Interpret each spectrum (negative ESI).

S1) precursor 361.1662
(317.1759 : 999) <C19H25O4- loss of CO2>
(361.1659 : 771) <precursor>
(273.1863 : 146) <C18H25O2- loss of C2O4>
(318.1800 : 104)
(258.1628 : 92)
(245.1913 : 52) <C17H25O->
(217.1233 : 48) <C14H17O2->
(191.1444 : 32)
(189.1277 : 31)
(175.1127 : 30)
Identity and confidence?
Ion formula C20H25O6-; adduct and structure open. CE 27.5.

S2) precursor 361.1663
(361.1658 : 999) <precursor>
(124.0167 : 249) <C6H4O3-•>
(99.0089 : 236) <C4H3O3->
(189.1287 : 98) <C13H17O->
(317.1758 : 87) <C19H25O4- loss of CO2>
(245.1914 : 75) <C17H25O->
(111.0089 : 69) <C5H3O3->
(98.0012 : 55) <C4H2O3-•>
(109.0660 : 55) <C7H9O->
(80.0269 : 53) <C5H4O-•>
What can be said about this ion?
Ion formula C20H25O6-; adduct and structure open. CE 27.5.

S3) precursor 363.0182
(283.0613 : 999) <C16H11O5- loss of SO3>
(165.0194 : 297) <C8H5O4->
(268.0377 : 123) <C15H8O5-•>
(284.0645 : 95)
(65.0032 : 72) <C4HO->
(97.0296 : 60) <C5H5O2->
(363.0184 : 57) <precursor>
(240.0427 : 51)
(267.0304 : 37)
(149.9961 : 35)
Best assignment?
Likely formula C16H12O8S ([M-H]-, ion C16H11O8S-). CE 27.5.

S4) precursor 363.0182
(268.0377 : 999) <C15H8O5-•>
(363.0182 : 391) <precursor>
(283.0613 : 382) <C16H11O5- loss of SO3>
(79.9574 : 238)
(269.0412 : 117)
(163.0038 : 105)
(284.0644 : 33)
(184.0530 : 27)
(239.0345 : 25)
(165.9909 : 24)
Annotation?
Likely formula C16H12O8S ([M-H]-, ion C16H11O8S-). CE 27.5.

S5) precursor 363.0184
(268.0379 : 999) <C15H8O5-•>
(283.0614 : 824) <C16H11O5- loss of SO3>
(163.0039 : 99)
(269.0413 : 93)
(284.0647 : 92)
(363.0191 : 40) <precursor>
(165.9907 : 33)
(239.0347 : 33)
(184.0526 : 27)
(196.0527 : 27)
Which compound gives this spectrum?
Likely formula C16H12O8S ([M-H]-, ion C16H11O8S-). CE 27.5.

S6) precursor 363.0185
(268.0379 : 999) <C15H8O5-•>
(363.0182 : 437) <precursor>
(283.0614 : 418) <C16H11O5- loss of SO3>
(79.9574 : 266)
(269.0411 : 93)
(163.0039 : 90)
(165.9908 : 38)
(284.0657 : 36)
(184.0534 : 33)
(224.0480 : 31)
Identity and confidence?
Likely formula C16H12O8S ([M-H]-, ion C16H11O8S-). CE 27.5.

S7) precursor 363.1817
(363.1815 : 999) <precursor>
(289.1449 : 619) <C17H21O4- loss of C3H6O2>
(219.1391 : 337) <C14H19O2->
(203.1440 : 166) <C14H19O->
(83.0504 : 163) <C5H7O->
(189.1286 : 157) <C13H17O->
(201.1290 : 141) <C14H17O->
(135.0820 : 122) <C9H11O->
(217.1603 : 108) <C15H21O->
(291.1966 : 104) <C18H27O3- loss of C2O3>
Best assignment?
Ion formula C20H27O6-; adduct and structure open. CE 27.5.

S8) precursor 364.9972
(285.0407 : 999) <C15H9O6- loss of SO3>
(364.9975 : 224) <precursor>
(139.0039 : 156)
(111.0090 : 119) <C5H3O3->
(286.0439 : 105)
(119.0505 : 69)
(202.0272 : 68)
(166.9987 : 56)
(151.0038 : 40)
(123.0092 : 26)
Identity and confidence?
Likely formula C15H10O9S ([M-H]-, ion C15H9O9S-). CE 27.5.

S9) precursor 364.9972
(285.0407 : 999) <C15H9O6- loss of SO3>
(139.0039 : 112)
(286.0444 : 106)
(111.0090 : 87) <C5H3O3->
(166.9988 : 54)
(119.0505 : 49)
(364.9947 : 45) <precursor>
(268.0381 : 34)
(123.0089 : 26)
(151.0039 : 22)
Annotation?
Likely formula C15H10O9S ([M-H]-, ion C15H9O9S-). CE 27.5.

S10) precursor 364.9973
(285.0406 : 999) <C15H9O6- loss of SO3>
(364.9972 : 234) <precursor>
(286.0439 : 103)
(213.0557 : 71) <C13H9O3->
(187.0401 : 46) <C11H7O3->
(321.2072 : 35)
(241.0506 : 34)
(145.0293 : 25)
(229.0502 : 25)
(185.0604 : 23)
Best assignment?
Likely formula C15H10O9S ([M-H]-, ion C15H9O9S-). CE 27.5.

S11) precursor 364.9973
(285.0406 : 999) <C15H9O6- loss of SO3>
(151.0038 : 263)
(364.9973 : 104) <precursor>
(286.0441 : 101)
(107.0140 : 96)
(65.0033 : 59) <C4HO->
(283.0247 : 44)
(283.0612 : 31)
(139.0040 : 27)
(241.0512 : 25)
Identity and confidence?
Likely formula C15H10O9S ([M-H]-, ion C15H9O9S-). Likely class: Flavonoids. CE 27.5.

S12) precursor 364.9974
(285.0407 : 999) <C15H9O6- loss of SO3>
(139.0040 : 149)
(364.9973 : 148) <precursor>
(111.0090 : 122) <C5H3O3->
(286.0443 : 96)
(119.0504 : 79)
(166.9986 : 55)
(151.0039 : 45)
(223.0401 : 31)
(136.9878 : 23)
Best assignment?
Likely formula C15H10O9S ([M-H]-, ion C15H9O9S-). CE 27.5.

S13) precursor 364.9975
(285.0407 : 999) <C15H9O6- loss of SO3>
(364.9974 : 684) <precursor>
(151.0040 : 167)
(283.0253 : 126)
(286.0439 : 91)
(107.0141 : 79)
(199.0406 : 67) <C12H7O3->
(241.0505 : 61) <C14H9O4->
(80.9652 : 60) <HO3S->
(177.0193 : 53) <C9H5O4->
Which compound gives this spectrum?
Likely formula C15H10O9S ([M-H]-, ion C15H9O9S-). Likely class: Flavonoids. CE 27.5.

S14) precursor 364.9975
(285.0406 : 999) <C15H9O6- loss of SO3>
(364.9972 : 254) <precursor>
(139.0039 : 154)
(111.0089 : 114) <C5H3O3->
(286.0439 : 92)
(119.0504 : 62)
(166.9988 : 47)
(151.0038 : 42)
(136.9880 : 26)
(223.0399 : 25)
Annotation?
Likely formula C15H10O9S ([M-H]-, ion C15H9O9S-). CE 27.5.

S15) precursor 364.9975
(285.0406 : 999) <C15H9O6- loss of SO3>
(364.9972 : 198) <precursor>
(139.0038 : 140)
(111.0089 : 117) <C5H3O3->
(286.0440 : 87)
(119.0503 : 69)
(166.9987 : 51)
(151.0039 : 45)
(223.0403 : 28)
(123.0091 : 25)
Annotation?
Likely formula C15H10O9S ([M-H]-, ion C15H9O9S-). CE 27.5.

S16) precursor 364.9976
(285.0406 : 999) <C15H9O6- loss of SO3>
(364.9973 : 218) <precursor>
(286.0442 : 91)
(213.0559 : 75) <C13H9O3->
(187.0401 : 47) <C11H7O3->
(241.0505 : 32)
(185.0607 : 25)
(229.0500 : 21)
(145.0297 : 18)
(215.0350 : 17)
Identity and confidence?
Likely formula C15H10O9S ([M-H]-, ion C15H9O9S-). CE 27.5.

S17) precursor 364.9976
(285.0407 : 999) <C15H9O6- loss of SO3>
(364.9974 : 195) <precursor>
(286.0441 : 92)
(213.0558 : 78) <C13H9O3->
(187.0404 : 44) <C11H7O3->
(241.0509 : 32)
(185.0607 : 28)
(229.0504 : 26)
(61.9884 : 21)
(145.0298 : 21)
Best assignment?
Likely formula C15H10O9S ([M-H]-, ion C15H9O9S-). CE 27.5.

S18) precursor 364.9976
(285.0406 : 999) <C15H9O6- loss of SO3>
(364.9974 : 213) <precursor>
(286.0442 : 83)
(213.0557 : 68) <C13H9O3->
(187.0402 : 41) <C11H7O3->
(241.0508 : 33)
(185.0607 : 28)
(229.0503 : 26)
(171.0452 : 23)
(145.0294 : 18)
What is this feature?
Likely formula C15H10O9S ([M-H]-, ion C15H9O9S-). CE 27.5.

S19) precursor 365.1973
(365.1973 : 999) <precursor>
(321.2072 : 956) <C19H29O4- loss of CO2>
(219.1391 : 485) <C14H19O2->
(285.0410 : 282)
(201.1288 : 171) <C14H17O->
(189.1287 : 132) <C13H17O->
(322.2098 : 95)
(87.0454 : 83) <C4H7O2->
(78.9591 : 67)
(277.2179 : 54) <C18H29O2- loss of C2O4>
Which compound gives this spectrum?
Ion formula C20H29O6-; adduct and structure open. CE 27.5.

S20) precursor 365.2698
(365.2697 : 999) <precursor>
(279.1967 : 181) <C17H27O3- loss of C5H10O>
(347.2591 : 63) <C22H35O3- loss of H2O>
(85.0659 : 32) <C5H9O->
(199.1346 : 21) <C11H19O3->
(280.2003 : 17)
(261.1865 : 13) <C17H25O2->
(348.2632 : 9)
(71.0433 : 7)
(337.6936 : 7)
Identity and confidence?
Ion formula C22H37O4-; adduct and structure open. CE 27.5.

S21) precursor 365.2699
(365.2697 : 999) <precursor>
(199.1340 : 327) <C11H19O3->
(347.2587 : 44) <C22H35O3- loss of H2O>
(165.1288 : 27) <C11H17O->
(163.1125 : 22) <C11H15O->
(181.1239 : 19) <C11H17O2->
(200.1377 : 16)
(325.1831 : 10)
(155.1442 : 9)
(83.0506 : 6)
Identity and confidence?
Ion formula C22H37O4-; adduct and structure open. CE 27.5.

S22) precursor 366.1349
(334.1088 : 999) <C20H16NO4- loss of CH4O>
(366.1348 : 777) <precursor>
(306.0776 : 764) <C18H12NO4- loss of C3H8O>
(202.0148 : 215)
(305.0823 : 174) <C19H13O4- loss of C2H7NO>
(335.1125 : 120)
(264.0667 : 112) <C16H10NO3->
(261.9988 : 89)
(230.0456 : 55) <C12H8NO4->
(270.0780 : 50) <C15H12NO4- loss of C6H8O>
Identity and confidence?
Likely formula C21H21NO5 ([M-H]-, ion C21H20NO5-). CE 27.5.

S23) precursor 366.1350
(366.1349 : 999) <precursor>
(334.1087 : 980) <C20H16NO4- loss of CH4O>
(306.0774 : 903) <C18H12NO4- loss of C3H8O>
(202.0146 : 248)
(264.0667 : 164) <C16H10NO3->
(305.0819 : 161) <C19H13O4- loss of C2H7NO>
(335.1117 : 126)
(261.9992 : 80)
(280.0624 : 74) <C16H10NO4- loss of C5H10O>
(270.0774 : 70) <C15H12NO4- loss of C6H8O>
What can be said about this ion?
Likely formula C21H21NO5 ([M-H]-, ion C21H20NO5-). CE 27.5.

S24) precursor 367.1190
(321.0770 : 999) <C19H13O5- loss of C2H6O>
(336.1004 : 706) <C20H16O5-•>
(278.0586 : 679) <C17H10O4-•>
(337.0716 : 661) <C19H13O6- loss of C2H6>
(352.0955 : 417) <C20H16O6-•>
(306.0538 : 416) <C18H10O5-•>
(238.0637 : 366) <C15H10O3-•>
(322.0832 : 341)
(307.0610 : 332) <C18H11O5- loss of C3H8O>
(367.1181 : 329) <precursor>
Annotation?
Likely formula C21H20O6 ([M-H]-, ion C21H19O6-). CE 27.5.

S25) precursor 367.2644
(149.0974 : 999) <C10H13O->
(367.2661 : 990) <precursor>
(205.1599 : 941) <C14H21O->
(206.1633 : 82)
(197.0279 : 77)
(150.1008 : 63)
(133.0659 : 25)
(183.0123 : 19)
(198.0357 : 12)
What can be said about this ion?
Likely formula C25H36O2 ([M-H]-, ion C25H35O2-). Likely class: Benzene and substituted derivatives. CE 27.5.
Possible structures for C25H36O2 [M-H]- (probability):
  CC(C)(C)CC(C)(C)c1ccc(O)c(Cc2cc(C(C)(C)C)ccc2O)c1 (in silico) (0.18)
  CC(C)(C)c1cc(Cc2cccc(C(C)(C)C)c2O)c(O)c(C(C)(C)C)c1 (0.04)
  CC(C)(C)c1ccc(O)c(Cc2cc(C(C)(C)C)cc(C(C)(C)C)c2O)c1 (in silico) (0.03)
  other (0.75)

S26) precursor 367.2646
(149.0974 : 999) <C10H13O->
(367.2648 : 861) <precursor>
(205.1600 : 612) <C14H21O->
(197.0280 : 281)
(133.0661 : 94) <C9H9O->
(183.0123 : 73)
(150.1006 : 60)
(198.0349 : 49)
(206.1635 : 44)
(295.1703 : 36)
Annotation?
Likely formula C25H36O2 ([M-H]-, ion C25H35O2-). Likely class: Benzene and substituted derivatives. CE 27.5.
Possible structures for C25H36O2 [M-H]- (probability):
  CC(C)(C)CC(C)(C)c1ccc(O)c(Cc2cc(C(C)(C)C)ccc2O)c1 (in silico) (0.18)
  CC(C)(C)c1cc(Cc2cccc(C(C)(C)C)c2O)c(O)c(C(C)(C)C)c1 (0.04)
  CC(C)(C)c1ccc(O)c(Cc2cc(C(C)(C)C)cc(C(C)(C)C)c2O)c1 (in silico) (0.03)
  other (0.75)

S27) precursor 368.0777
(324.0880 : 999) <C18H14NO5- loss of CO2>
(368.0773 : 704) <precursor>
(171.0453 : 645) <C11H7O2->
(281.0819 : 358) <C17H13O4- loss of C2HNO3>
(105.0346 : 157) <C7H5O->
(253.0871 : 151) <C16H13O3->
(278.0576 : 150)
(307.0607 : 147) <C18H11O5- loss of CH3NO2>
(68.9981 : 146) <C3HO2->
(149.0248 : 144) <C8H5O3->
Identity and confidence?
Likely formula C19H15NO7 ([M-H]-, ion C19H14NO7-). CE 27.5.

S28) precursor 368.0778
(296.0930 : 999) <C17H14NO4- loss of C2O3>
(268.0981 : 113) <C16H14NO3- loss of C3O4>
(297.0963 : 98)
(164.0356 : 83) <C8H6NO3->
(324.0887 : 47) <C18H14NO5- loss of CO2>
(124.0406 : 46) <C6H6NO2->
(368.0767 : 44) <precursor>
(192.0301 : 38)
(218.0463 : 33)
(254.0824 : 31)
What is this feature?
Likely formula C19H15NO7 ([M-H]-, ion C19H14NO7-). CE 27.5.

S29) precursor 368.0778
(264.0150 : 999) <C11H6NO7->
(368.0775 : 975) <precursor>
(128.0719 : 933)
(324.0880 : 866) <C18H14NO5- loss of CO2>
(167.0351 : 849) <C8H7O4->
(133.0297 : 639) <C8H5O2->
(196.0251 : 574) <C8H6NO5->
(176.0354 : 480) <C9H6NO3->
(177.0193 : 460) <C9H5O4->
(152.0354 : 434) <C7H6NO3->
What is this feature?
Ion formula C19H14NO7-; adduct and structure open. CE 27.5.

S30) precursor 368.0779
(268.0616 : 999) <C15H10NO4->
(368.0773 : 580) <precursor>
(136.0042 : 409)
(163.9992 : 397)
(280.0618 : 369) <C16H10NO4- loss of C3H4O3>
(308.0565 : 329) <C17H10NO5- loss of C2H4O2>
(65.9985 : 272) <C3NO->
(175.9991 : 265)
(171.0455 : 204) <C11H7O2->
(340.0822 : 183) <C18H14NO6- loss of CO>
What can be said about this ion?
Ion formula C19H14NO7-; adduct and structure open. CE 27.5.

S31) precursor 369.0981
(369.0980 : 999) <precursor>
(133.0297 : 880) <C8H5O2->
(271.0979 : 377) <C16H15O4- loss of C4H2O3>
(109.0296 : 273) <C6H5O2->
(341.1037 : 197) <C19H17O6- loss of CO>
(175.0402 : 173) <C10H7O3->
(217.0505 : 126) <C12H9O4->
(313.1085 : 89) <C18H17O5- loss of C2O2>
(216.0431 : 86)
(297.1136 : 83) <C18H17O4- loss of C2O3>
What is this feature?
Likely formula C20H18O7 ([M-H]-, ion C20H17O7-). CE 27.5.

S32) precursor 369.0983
(369.0981 : 999) <precursor>
(133.0297 : 898) <C8H5O2->
(271.0978 : 333) <C16H15O4- loss of C4H2O3>
(109.0297 : 270) <C6H5O2->
(191.0717 : 189) <C11H11O3->
(175.0402 : 188) <C10H7O3->
(341.1028 : 175) <C19H17O6- loss of CO>
(233.0820 : 132) <C13H13O4->
(217.0509 : 124) <C12H9O4->
(313.1089 : 95) <C18H17O5- loss of C2O2>
Best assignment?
Likely formula C20H18O7 ([M-H]-, ion C20H17O7-). CE 27.5.

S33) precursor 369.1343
(339.0874 : 999) <C19H15O6- loss of C2H6>
(354.1110 : 700) <C20H18O6-•>
(369.1347 : 534) <precursor>
(207.0664 : 443) <C11H11O4->
(323.0926 : 375) <C19H15O5- loss of C2H6O>
(179.0715 : 284) <C10H11O3->
(133.0298 : 225) <C8H5O2->
(240.0793 : 220) <C15H12O3-•>
(338.1161 : 218) <C20H18O5-•>
(324.0635 : 214)
Which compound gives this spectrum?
Likely formula C21H22O6 ([M-H]-, ion C21H21O6-). CE 27.5.

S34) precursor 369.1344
(339.0874 : 999) <C19H15O6- loss of C2H6>
(354.1111 : 713) <C20H18O6-•>
(369.1353 : 543) <precursor>
(323.0926 : 350) <C19H15O5- loss of C2H6O>
(240.0793 : 227) <C15H12O3-•>
(338.1164 : 222) <C20H18O5-•>
(268.0740 : 205) <C16H12O4-•>
(308.0694 : 203) <C18H12O5-•>
(324.0636 : 189)
(280.0741 : 179) <C17H12O4-•>
Best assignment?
Likely formula C21H22O6 ([M-H]-, ion C21H21O6-). CE 27.5.

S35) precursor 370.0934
(370.0936 : 999) <precursor>
(271.0615 : 389) <C15H11O5- loss of C4H5NO2>
(243.0664 : 316) <C14H11O4->
(307.0614 : 266) <C18H11O5- loss of CH5NO2>
(99.0089 : 245) <C4H3O3->
(281.0820 : 235) <C17H13O4- loss of C2H3NO3>
(177.0195 : 208) <C9H5O4->
(110.0011 : 203)
(165.9910 : 143)
(269.0464 : 136) <C15H9O5->
Best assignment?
Ion formula C19H16NO7-; adduct and structure open. CE 27.5.

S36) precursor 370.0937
(353.0668 : 999) <C19H13O7- loss of NH3>
(86.0248 : 579) <C3H4NO2->
(68.9982 : 539) <C3HO2->
(271.0613 : 490) <C15H11O5- loss of C4H5NO2>
(370.0929 : 426) <precursor>
(283.0613 : 378) <C16H11O5- loss of C3H5NO2>
(243.0662 : 171) <C14H11O4->
(178.9988 : 168)
(255.0666 : 163) <C15H11O4->
(151.0039 : 158)
Identity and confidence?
Ion formula C19H16NO7-; adduct and structure open. CE 27.5.

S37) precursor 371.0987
(167.0351 : 999) <C8H7O4->
(152.0117 : 928) <C7H4O4-•>
(135.0453 : 74) <C8H7O2->
(168.0384 : 41)
(153.0151 : 35)
(108.0218 : 26)
(371.1005 : 22) <precursor>
(59.0139 : 20)
(123.0457 : 20)
(124.0169 : 14)
Which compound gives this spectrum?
Likely formula C16H20O10 ([M-H]-, ion C16H19O10-). Likely class: Tannins. CE 27.5.
Possible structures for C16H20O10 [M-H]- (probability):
  COc1cc(C(=O)O)ccc1OC1OC(COC(C)=O)C(O)C(O)C1O (in silico) (0.12)
  other (0.88)

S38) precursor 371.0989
(167.0352 : 999) <C8H7O4->
(125.0247 : 358) <C6H5O3->
(197.0458 : 223) <C9H9O5->
(251.0564 : 183) <C12H11O6->
(81.0347 : 146) <C5H5O->
(99.0453 : 135) <C5H7O2->
(371.0988 : 134) <precursor>
(287.0779 : 95) <C12H15O8- loss of C4H4O2>
(95.0504 : 77) <C6H7O->
(123.0454 : 67) <C7H7O2->
Annotation?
Likely formula C16H20O10 ([M-H]-, ion C16H19O10-). CE 27.5.

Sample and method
Study organism: Scutellaria barbata
MS platform: Q Exactive
Title: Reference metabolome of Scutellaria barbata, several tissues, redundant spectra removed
